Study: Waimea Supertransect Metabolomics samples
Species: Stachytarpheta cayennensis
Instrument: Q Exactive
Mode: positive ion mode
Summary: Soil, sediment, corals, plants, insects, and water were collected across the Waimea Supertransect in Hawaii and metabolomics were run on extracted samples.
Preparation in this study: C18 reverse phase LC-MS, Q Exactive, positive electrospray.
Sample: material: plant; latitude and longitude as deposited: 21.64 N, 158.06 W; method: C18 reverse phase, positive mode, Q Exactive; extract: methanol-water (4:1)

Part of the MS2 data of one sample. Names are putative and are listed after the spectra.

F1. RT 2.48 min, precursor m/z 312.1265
[312.1264, 100] [precursor],
[266.1210, 12] [C14H20NO2S+ (CH2O2 lost)],
[222.0941, 3],
[191.1306, 19] [C12H17NO+•],
[190.1229, 11] [C12H16NO+],
[133.0860, 8],
[132.0446, 16] [C8H6NO+],
[115.0757, 50] [C6H11O2+],
[97.0651, 3] [C6H9O+]
F2. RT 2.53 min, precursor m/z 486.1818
[321.0828, 4],
[163.0602, 9] [C6H11O5+],
[159.0293, 6] [C6H7O5+],
[145.0496, 34] [C6H9O4+],
[141.0182, 43] [C6H5O4+],
[131.0704, 23] [C6H11O3+],
[127.0392, 20] [C6H7O3+],
[113.0601, 100] [C6H9O2+],
[97.0289, 13] [C5H5O2+],
[91.0395, 3],
[85.0290, 34] [C4H5O2+]
F3. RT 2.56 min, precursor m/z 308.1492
[308.1490, 100] [precursor],
[278.1385, 1] [C15H20NO4+ (CH2O lost)],
[276.1229, 6] [C15H18NO4+ (CH4O lost)],
[267.0837, 1],
[222.1124, 26] [C12H16NO3+ (C4H6O2 lost)],
[192.1020, 1] [C11H14NO2+],
[190.0862, 26] [C11H12NO2+],
[158.0600, 9] [C10H8NO+],
[87.0446, 19] [C4H7O2+]
F4. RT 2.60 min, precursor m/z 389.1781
[389.1783, 100] [precursor],
[318.0034, 1],
[251.9927, 1],
[233.9832, 1],
[227.1256, 1],
[211.1306, 18] [C10H20NaO3+],
[209.1148, 4] [C10H18NaO3+],
[207.0655, 1],
[203.0526, 12] [C6H12NaO6+],
[201.0365, 2],
[195.0550, 1],
[194.0535, 1],
[193.0497, 1] [C10H9O4+],
[141.0522, 6] [C5H10NaO3+],
[86.0970, 1]
F5. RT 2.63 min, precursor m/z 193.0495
[193.0496, 100] [precursor],
[175.0390, 6] [C10H7O3+ (H2O lost)],
[165.0547, 72] [C9H9O3+ (CO lost)],
[147.0441, 8] [C9H7O2+ (CH2O2 lost)],
[137.0598, 22] [C8H9O2+ (C2O2 lost)],
[133.0649, 4],
[123.0443, 5] [C7H7O2+ (C3H2O2 lost)],
[121.0650, 4],
[119.0494, 5] [C8H7O+ (C2H2O3 lost)],
[109.0652, 18] [C7H9O+ (C3O3 lost)],
[95.0497, 2] [C6H7O+ (C4H2O3 lost)],
[91.0547, 5] [C7H7+],
[81.0705, 6],
[79.0548, 3] [C6H7+]
F6. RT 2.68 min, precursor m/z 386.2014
[241.0704, 5],
[171.1382, 16] [C10H19O2+],
[163.0602, 10] [C6H11O5+],
[153.1269, 7] [C10H17O+],
[150.0764, 11] [C5H12NO4+],
[145.0496, 60] [C6H9O4+],
[135.1176, 5] [C10H15+],
[133.0496, 91] [C5H9O4+],
[127.0390, 27] [C6H7O3+],
[115.0392, 100] [C5H7O3+],
[113.0964, 9] [C7H13O+],
[109.0288, 10] [C6H5O2+],
[107.0853, 4] [C8H11+],
[97.0289, 87] [C5H5O2+],
[95.0859, 5] [C7H11+],
[91.0396, 5] [C3H7O3+],
[87.0446, 57] [C4H7O2+],
[85.0290, 86] [C4H5O2+],
[81.0341, 4] [C5H5O+]
F7. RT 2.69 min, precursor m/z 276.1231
[276.1231, 100] [precursor],
[190.0864, 70] [C11H12NO2+ (C4H6O2 lost)],
[158.0603, 6] [C10H8NO+],
[87.0447, 31] [C4H7O2+]
F8. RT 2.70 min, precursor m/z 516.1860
[516.1863, 64] [precursor],
[498.1758, 24] [C26H28NO9+ (H2O lost)],
[470.1806, 3],
[466.1497, 31] [C25H24NO8+ (CH6O2 lost)],
[438.1542, 7],
[276.1230, 34] [C15H18NO4+],
[275.1153, 12] [C15H17NO4+•],
[274.1073, 100] [C15H16NO4+],
[262.1074, 4],
[261.0993, 5],
[260.0916, 12] [C14H14NO4+],
[190.0864, 18] [C11H12NO2+],
[188.0707, 37] [C11H10NO2+],
[158.0601, 5] [C10H8NO+],
[87.0446, 16] [C4H7O2+],
[86.0970, 4] [C5H12N+]
F9. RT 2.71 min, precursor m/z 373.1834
[373.1833, 100] [precursor],
[248.1276, 2],
[203.0526, 9] [C6H12NaO6+],
[201.0370, 31] [C6H10NaO6+],
[195.1356, 17] [C10H20NaO2+],
[193.1202, 3] [C10H18NaO2+]
F10. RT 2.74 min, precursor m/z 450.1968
[225.0757, 34] [C11H13O5+],
[207.0652, 38] [C11H11O4+],
[197.0808, 5] [C10H13O4+],
[193.0497, 57] [C10H9O4+],
[189.0548, 4],
[183.0652, 15] [C9H11O4+],
[179.0703, 11] [C10H11O3+],
[175.0390, 10] [C10H7O3+],
[165.0547, 100] [C9H9O3+],
[147.0440, 8] [C9H7O2+],
[137.0598, 12] [C8H9O2+],
[123.0443, 4] [C7H7O2+],
[109.0651, 7] [C7H9O+]
F11. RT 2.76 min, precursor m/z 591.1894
[591.1896, 100] [precursor],
[515.1730, 3],
[429.1378, 1] [C17H26NaO11+],
[365.1054, 19] [C12H22NaO11+],
[347.0948, 11] [C12H20NaO10+],
[305.0841, 1] [C10H18NaO9+],
[275.0746, 1],
[259.0786, 1],
[217.0471, 3] [C10H10NaO4+],
[203.0522, 1],
[185.0425, 1]
F12. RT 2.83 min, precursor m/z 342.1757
[199.1806, 8],
[163.0965, 15] [C7H15O4+],
[127.0756, 44] [C7H11O2+],
[117.0913, 100] [C6H13O2+],
[116.0709, 10],
[109.0652, 8] [C7H9O+],
[99.0809, 20] [C6H11O+],
[86.0970, 10],
[85.0290, 7] [C4H5O2+],
[81.0705, 4]
F13. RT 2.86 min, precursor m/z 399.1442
[381.1332, 5] [C22H21O6+ (H2O lost)],
[367.1176, 24] [C21H19O6+ (CH4O lost)],
[353.1385, 4] [C21H21O5+ (CH2O2 lost)],
[349.1069, 21] [C21H17O5+ (CH6O2 lost)],
[339.1225, 8] [C20H19O5+ (C2H4O2 lost)],
[321.1120, 19] [C20H17O4+ (C2H6O3 lost)],
[311.1271, 4],
[307.0963, 8] [C19H15O4+ (C3H8O3 lost)],
[293.1168, 16],
[289.0858, 7] [C19H13O3+],
[261.0926, 8] [C18H13O2+],
[233.0972, 4],
[217.0495, 43] [C12H9O4+],
[209.0808, 21] [C11H13O4+],
[203.0703, 100] [C12H11O3+],
[191.0703, 21] [C11H11O3+],
[189.0548, 4] [C11H9O3+],
[181.0859, 8] [C10H13O3+],
[177.0546, 9] [C10H9O3+],
[173.0597, 5] [C11H9O2+],
[167.0702, 5] [C9H11O3+],
[163.0754, 15] [C10H11O2+],
[149.0598, 20] [C9H9O2+],
[135.0806, 4] [C9H11O+],
[131.0492, 5] [C9H7O+],
[121.0650, 11] [C8H9O+],
[107.0494, 4],
[79.0548, 4] [C6H7+]
F14. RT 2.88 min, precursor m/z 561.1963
[349.1068, 3],
[321.1021, 3],
[209.0808, 15] [C11H13O4+],
[195.0652, 32] [C10H11O4+],
[191.0703, 100] [C11H11O3+],
[177.0546, 37] [C10H9O3+],
[159.0441, 16] [C10H7O2+],
[149.0597, 14] [C9H9O2+],
[133.0649, 3]
F15. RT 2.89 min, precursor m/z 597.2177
[209.0808, 58] [C11H13O4+],
[195.0651, 29] [C10H11O4+],
[193.0859, 8] [C11H13O3+],
[191.0702, 100] [C11H11O3+],
[177.0546, 35] [C10H9O3+],
[161.0597, 4],
[159.0440, 17] [C10H7O2+],
[149.0597, 10] [C9H9O2+],
[133.0648, 3]
F16. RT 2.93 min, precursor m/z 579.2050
[321.0956, 3],
[209.0809, 100] [C11H13O4+],
[195.0653, 46] [C10H11O4+],
[191.0704, 100] [C11H11O3+],
[177.0547, 73] [C10H9O3+],
[159.0441, 16] [C10H7O2+],
[149.0598, 28] [C9H9O2+],
[131.0494, 3],
[121.0650, 4]
F17. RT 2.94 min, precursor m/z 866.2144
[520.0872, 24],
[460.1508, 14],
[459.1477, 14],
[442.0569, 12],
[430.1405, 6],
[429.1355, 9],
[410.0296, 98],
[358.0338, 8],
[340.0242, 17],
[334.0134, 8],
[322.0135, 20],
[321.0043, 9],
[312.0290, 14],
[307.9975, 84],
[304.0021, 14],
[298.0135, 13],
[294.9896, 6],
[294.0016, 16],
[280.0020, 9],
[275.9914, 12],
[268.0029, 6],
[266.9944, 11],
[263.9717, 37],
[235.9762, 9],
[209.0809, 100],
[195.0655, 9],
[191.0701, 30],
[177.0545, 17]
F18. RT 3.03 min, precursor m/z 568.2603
[227.1278, 100] [C12H19O4+],
[209.1507, 5],
[209.1173, 55] [C12H17O3+],
[209.0842, 7],
[207.1377, 4] [C13H19O2+],
[195.0652, 4] [C10H11O4+],
[191.1066, 39] [C12H15O2+],
[191.0706, 12] [C11H11O3+],
[181.0858, 6] [C10H13O3+],
[177.0547, 5] [C10H9O3+],
[167.1068, 17] [C10H15O2+],
[167.0706, 4],
[165.0910, 4],
[163.1117, 8] [C11H15O+],
[149.0961, 17] [C10H13O+],
[149.0598, 16] [C9H9O2+],
[145.1013, 8] [C11H13+],
[145.0497, 8] [C6H9O4+],
[131.0858, 14] [C10H11+],
[127.0391, 6] [C6H7O3+],
[121.1014, 4],
[121.0650, 4] [C8H9O+],
[119.0857, 4] [C9H11+],
[111.0442, 4] [C6H7O2+],
[107.0858, 4] [C8H11+],
[97.0289, 4],
[85.0654, 37] [C5H9O+],
[85.0290, 16] [C4H5O2+]
F19. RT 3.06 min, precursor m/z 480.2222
[209.0809, 100] [C11H13O4+],
[181.0860, 31] [C10H13O3+],
[177.0547, 37] [C10H9O3+],
[167.0703, 3],
[153.0910, 14] [C9H13O2+],
[149.0598, 42] [C9H9O2+],
[125.0599, 8] [C7H9O2+],
[121.0651, 16] [C8H9O+],
[106.0417, 9],
[93.0340, 13] [C6H5O+],
[91.0548, 3]
F20. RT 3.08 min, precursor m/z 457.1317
[457.1371, 73] [precursor],
[295.1874, 9],
[279.1927, 5],
[277.1775, 4],
[249.0738, 5] [C11H14NaO5+],
[217.0470, 11] [C10H10NaO4+],
[209.0808, 24] [C11H13O4+],
[203.0524, 6] [C6H12NaO6+],
[195.0651, 18] [C10H11O4+],
[191.0702, 47] [C11H11O3+],
[177.0546, 100] [C10H9O3+],
[159.0440, 6] [C10H7O2+],
[149.0597, 37] [C9H9O2+],
[127.0389, 3],
[93.0704, 4],
[85.0289, 3]
F21. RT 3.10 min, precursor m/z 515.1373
[515.1373, 100] [precursor],
[471.1471, 46] [C19H28NaO12+ (CO2 lost)],
[453.1365, 3] [C19H26NaO11+ (CH2O3 lost)],
[429.1362, 13],
[411.1272, 2] [C17H24NaO10+],
[289.0529, 15] [C9H14NaO9+],
[271.0428, 2] [C9H12NaO8+],
[267.0839, 10] [C11H16NaO6+],
[249.0733, 10] [C11H14NaO5+],
[245.0638, 4] [C8H14NaO7+],
[231.0628, 6] [C11H12NaO4+],
[227.0527, 3] [C8H12NaO6+],
[217.0471, 22] [C10H10NaO4+],
[209.0811, 4] [C11H13O4+],
[199.0362, 2] [C10H8NaO3+],
[191.0697, 2],
[137.1322, 2] [C10H17+],
[85.0276, 1],
[81.0692, 2] [C6H9+]
F22. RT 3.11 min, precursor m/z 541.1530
[541.1526, 100] [precursor],
[497.1628, 60] [C21H30NaO12+ (CO2 lost)],
[479.1525, 2],
[455.1521, 16] [C19H28NaO11+ (C3H2O3 lost)],
[437.1423, 2],
[365.1208, 28] [C16H22NaO8+],
[293.0997, 7] [C13H18NaO6+],
[209.0808, 2]

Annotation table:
F1 (312.1265): Level 4: C15H21NO4S | [M+H]+.
F2 (486.1818): Ion C18H32NO14+, likely [M+NH4]+ of C18H28O14; structure open.
F3 (308.1492): Composition C16H22NO5+; not identified further.
F4 (389.1781): Ion C16H30NaO9+, likely [M+Na]+ of C16H30O9; structure open. Estimated probability 0.97.
F5 (193.0495): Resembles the [M+H]+ spectrum of 4,6,8-trihydroxy-3-methyl-3,4-dihydroisochromen-1-one (CC1OC(=O)c2c(O)cc(O)cc2C1O, m/z 211.0601); the precursor differs by -H2O. Ion formula C10H9O4+. Likely change: water lost: an anhydro form, or an in-source dehydration ion of the same compound. The formula is firmer than the structure.
F6 (386.2014): Ion C15H32NO10+, likely [M+NH4]+ of C15H28O10; structure open. Estimated probability 0.97.
Candidates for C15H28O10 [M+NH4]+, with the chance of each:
  CCCCOC1OC(COC2OCC(O)C(O)C2O)C(O)C(O)C1O (in silico) 7%
  CCC(C)OC1OC(COC2OCC(O)C(O)C2O)C(O)C(O)C1O (in silico) 5%
  CC(C)COC1OC(COC2OCC(O)C(O)C2O)C(O)C(O)C1O (in silico) 4%
  something else 84%
F7 (276.1231): Composition C15H18NO4+; not identified further.
F8 (516.1860): Composition C26H30NO10+; not identified further. Estimated probability 0.96.
F9 (373.1834): Ion C16H30NaO8+, likely [M+Na]+ of C16H30O8; structure open. Class: Fatty Acyls.
F10 (450.1968): Ion C19H32NO11+, likely [M+NH4]+ of C19H28O11; structure open.
Candidates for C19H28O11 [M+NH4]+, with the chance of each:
  CCOC1C=C(CO)C2C(OC3OC(CO)C(O)C(O)C3O)OC=C(C(=O)OC)C12 16%
  CCOC1C=C(C)C2C(OC3OC(CO)C(O)C(O)C3O)OC=C(C(=O)OC)C12O 11%
  CCOC1C2C(C(=O)OC)=COC(OC3OC(CO)C(O)C(O)C3O)C2C2(C)OC12 (in silico) 6%
  CC=C1C(OC2OC(CO)C(O)C(O)C2O)OC=C(C(=O)OC)C1CC(=O)OCC 6%
  something else 61%
F11 (591.1894): Ion C23H36NaO16+, likely [M+Na]+ of C23H36O16; structure open. Estimated probability 0.99.
F12 (342.1757): Composition C13H28NO9+; not identified further. Estimated probability 0.99.
F13 (399.1442): Tentative composition C22H23O7+.
F14 (561.1963): Composition C28H33O12+; not identified further.
F15 (597.2177): Composition C28H37O14+; not identified further. Estimated probability 0.98.
F16 (579.2050): Composition C28H35O13+; not identified further. Class: Prenol lipids.
F17 (866.2144): Unassigned.
F18 (568.2603): Ion C24H42NO14+, likely [M+NH4]+ of C24H38O14; structure open. Estimated probability 0.97.
Candidates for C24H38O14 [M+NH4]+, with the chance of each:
  O=C(O)CC1CCC(=O)C1CC=CCCOC1OC(COC2OC(CO)C(O)C(O)C2O)C(O)C(O)C1O (in silico) 6%
  O=C(O)CC1CCC(=O)C1CC=CCCOC1OC(CO)C(O)C(O)C1OC1OC(CO)C(O)C(O)C1O (in silico) 4%
  CC=CC(CC1C(=O)CCC1CC(=O)O)OC1OC(CO)C(OC2OC(CO)C(O)C(O)C2O)C(O)C1O 3%
  something else 87%
F19 (480.2222): Ion C24H34NO9+, likely [M+NH4]+ of C24H30O9; structure open.
F20 (457.1317): Ion C18H26NaO12+, likely [M+Na]+ of C18H26O12; structure open. Class: Prenol lipids. Estimated probability 0.99.
F21 (515.1373): Ion C20H28NaO14+, likely [M+Na]+ of C20H28O14; structure open.
Candidates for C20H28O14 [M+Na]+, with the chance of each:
  COC(=O)C1=COC(OC2OC(COC(=O)CC(=O)O)C(O)C(O)C2O)C2C1C(O)CC2(C)O (in silico) 12%
  something else 88%
F22 (541.1530): Ion C22H30NaO14+, likely [M+Na]+ of C22H30O14; structure open. Estimated probability 0.94.
